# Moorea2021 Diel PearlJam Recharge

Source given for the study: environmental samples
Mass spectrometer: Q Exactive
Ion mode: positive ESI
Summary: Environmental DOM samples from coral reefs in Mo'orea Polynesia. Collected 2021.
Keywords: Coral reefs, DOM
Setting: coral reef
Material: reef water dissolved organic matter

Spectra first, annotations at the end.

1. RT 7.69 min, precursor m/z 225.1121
165.1277 (27), 165.0912 (37), 149.0599 (999, C9H9O2+ loss of C3H8O2), 137.0963 (39), 121.1013 (60, C9H13+), 119.0857 (21), 109.1013 (229, C8H13+), 107.0856 (38), 105.0336 (384, C7H5O+), 95.0492 (24), 93.0700 (35)
2. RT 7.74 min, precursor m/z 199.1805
199.1805 (999, C11H23N2O+ precursor), 182.1545 (129, C11H20NO+ loss of NH3), 181.1220 (61), 171.1169 (79), 170.1779 (46), 167.1071 (87), 163.1123 (47), 158.0033 (46), 157.1014 (305), 153.0909 (45), 149.0963 (65), 143.0858 (177), 139.1116 (99, C9H15O+ loss of C2H8N2), 139.0753 (77), 125.0962 (48, C8H13O+ loss of C3H10N2), 125.0026 (46), 121.1013 (447, C9H13+ loss of C2H10N2O), 119.0854 (55), 117.1024 (53, C5H13N2O+ loss of C6H10), 111.0804 (61, C7H11O+ loss of C4H12N2), 109.1014 (82, C8H13+ loss of C3H10N2O), 107.0856 (95, C8H11+ loss of C3H12N2O), 105.0700 (51, C8H9+ loss of C3H14N2O), 100.0758 (787, C5H10NO+ loss of C6H13N), 95.0857 (87, C7H11+), 93.0702 (83, C7H9+), 83.0858 (104, C6H11+), 81.0702 (69, C6H9+)
3. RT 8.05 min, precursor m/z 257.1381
246.1788 (25), 225.1123 (447, C12H17O4+ loss of CH4O), 222.1570 (28), 199.1519 (32), 198.1488 (46), 197.1172 (109, C11H17O3+ loss of C2H4O2), 183.1018 (20), 171.1574 (29), 170.1542 (71), 169.1223 (190, C10H17O2+ loss of C3H4O3), 165.0912 (287, C10H13O2+ loss of C3H8O3), 141.1147 (20), 139.0756 (20), 137.0962 (236, C9H13O+), 133.1015 (22), 121.1013 (286, C9H13+), 119.0857 (41, C9H11+), 109.1013 (999, C8H13+), 107.0854 (79, C8H11+), 105.0698 (22), 100.1122 (27), 95.0855 (35), 95.0491 (28), 93.0700 (140, C7H9+), 88.1123 (37), 85.0648 (37), 81.0701 (30)

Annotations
1 (225.1121): C12H17O4+; most likely C12H16O4 as [M+H]+. No structure assigned. Confidence 0.98.
Ranked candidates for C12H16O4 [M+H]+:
  2-(2-methoxyethoxy)ethyl benzoate, COCCOCCOC(=O)c1ccccc1, p=48%
  not listed, p=52%
2 (199.1805): C11H23N2O+; most likely C11H22N2O as [M+H]+. No structure assigned.
3 (257.1381): C13H21O5+; most likely C13H20O5 as [M+H]+. No structure assigned. Confidence 0.96.
